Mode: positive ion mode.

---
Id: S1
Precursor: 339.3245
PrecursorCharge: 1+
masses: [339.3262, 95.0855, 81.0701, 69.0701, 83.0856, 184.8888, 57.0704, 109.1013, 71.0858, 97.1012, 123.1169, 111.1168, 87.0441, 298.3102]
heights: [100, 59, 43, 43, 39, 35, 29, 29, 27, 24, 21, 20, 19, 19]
ann: ["C22H43O2+ precursor", "C7H11+", "C6H9+", "C5H9+", "C6H11+", null, "C4H9+", "C8H13+", "C5H11+", "C7H13+", "C9H15+", "C8H15+", "C4H7O2+", null]
Ion C22H43O2+, likely [M+H]+ of C22H42O2; structure open. RT 5.4 min.

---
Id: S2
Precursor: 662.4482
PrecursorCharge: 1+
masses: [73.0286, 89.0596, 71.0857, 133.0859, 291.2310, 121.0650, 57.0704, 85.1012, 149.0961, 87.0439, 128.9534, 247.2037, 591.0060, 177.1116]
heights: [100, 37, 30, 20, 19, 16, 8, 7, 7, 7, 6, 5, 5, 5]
ann: ["C3H5O2+", "C4H9O2+", "C5H11+", "C6H13O3+", "C19H31O2+", "C8H9O+", "C4H9+", "C6H13+", "C10H13O+", "C4H7O2+", null, null, null, "C8H17O4+"]
Ion C34H64NO11+, likely [M+NH4]+ of C34H60O11; structure open. Likely class: Benzene and substituted derivatives. RT 4.7 min.
Chance of each structure for C34H60O11 [M+NH4]+: CCCCCCCCCc1ccc(OCCOCCOCCOCCOCCOCCOCCOCCOCCOC=O)cc1 (in silico) 0.14 | CCCCCCCCCc1ccc(OCCOCCOCCOCCOCCOCCOCCOCCOCCC(=O)O)cc1 0.13 | CCCCCCCCCc1ccc(OCCOCCOCCOCCOCCOCCOCCOCCOCC(=O)OC)cc1 0.05 | none of these 0.68

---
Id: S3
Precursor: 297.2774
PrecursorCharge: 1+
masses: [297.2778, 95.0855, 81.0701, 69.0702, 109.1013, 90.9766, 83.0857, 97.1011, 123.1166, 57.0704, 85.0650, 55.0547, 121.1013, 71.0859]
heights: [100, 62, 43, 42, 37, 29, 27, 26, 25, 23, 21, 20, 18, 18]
ann: ["C19H37O2+ precursor", "C7H11+", "C6H9+", "C5H9+", "C8H13+", null, "C6H11+", "C7H13+", "C9H15+", "C4H9+", "C5H9O+", "C4H7+", "C9H13+", "C5H11+"]
Ion C19H37O2+, likely [M+H]+ of C19H36O2; structure open. RT 5.0 min.

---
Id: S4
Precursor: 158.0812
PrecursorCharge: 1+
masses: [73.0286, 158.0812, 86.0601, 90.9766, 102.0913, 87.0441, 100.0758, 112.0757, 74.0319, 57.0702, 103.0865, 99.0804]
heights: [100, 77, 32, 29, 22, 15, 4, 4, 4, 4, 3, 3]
ann: ["C3H5O2+", "C7H12NO3+ precursor", "C4H8NO+", null, "C5H12NO+", "C4H7O2+", null, null, null, null, null, null]
Best ion formula, uncertain: C7H12NO3+. RT 6.2 min.

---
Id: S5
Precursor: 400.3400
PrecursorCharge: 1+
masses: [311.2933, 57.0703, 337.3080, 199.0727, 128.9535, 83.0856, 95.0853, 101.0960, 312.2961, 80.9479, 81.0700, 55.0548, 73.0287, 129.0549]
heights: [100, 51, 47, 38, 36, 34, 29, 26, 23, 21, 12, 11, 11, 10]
ann: ["C20H39O2+", "C4H9+", "C20H42NaO2+", null, null, "C6H11+", "C7H11+", "C6H13O+", null, null, "C6H9+", "C4H7+", "C3H5O2+", null]
The ion is C21H47NNaO4+. Another ion of the same compound would help confirm this. RT 5.0 min.

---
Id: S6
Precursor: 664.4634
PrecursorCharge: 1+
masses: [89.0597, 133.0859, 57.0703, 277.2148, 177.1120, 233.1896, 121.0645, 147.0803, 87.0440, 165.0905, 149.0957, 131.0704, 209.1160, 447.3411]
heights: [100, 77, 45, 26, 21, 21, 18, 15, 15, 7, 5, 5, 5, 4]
ann: ["C4H9O2+", "C6H13O3+", "C4H9+", "C18H29O2+", "C8H17O4+", "C16H25O+", "C8H9O+", "C10H11O+", "C4H7O2+", "C10H13O2+", "C10H13O+", "C6H11O3+", "C12H17O3+", null]
Ion C34H66NO11+, likely [M+NH4]+ of C34H62O11; structure open. RT 4.2 min.
Chance of each structure for C34H62O11 [M+NH4]+: Oxtoxynol-10, CC(C)(C)CC(C)(C)c1ccc(OCCOCCOCCOCCOCCOCCOCCOCCOCCOCCO)cc1 0.48 | CCCCCCCCc1ccc(OCCOCCOCCOCCOCCOCCOCCOCCOCCOCCO)cc1 0.10 | none of these 0.42

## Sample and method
Source: Homo sapiens
Acquired on: Q Exactive
Sample: extract: ethanol-water (9:1); run type: standard; method: C18 reverse phase, positive ESI, Q Exactive
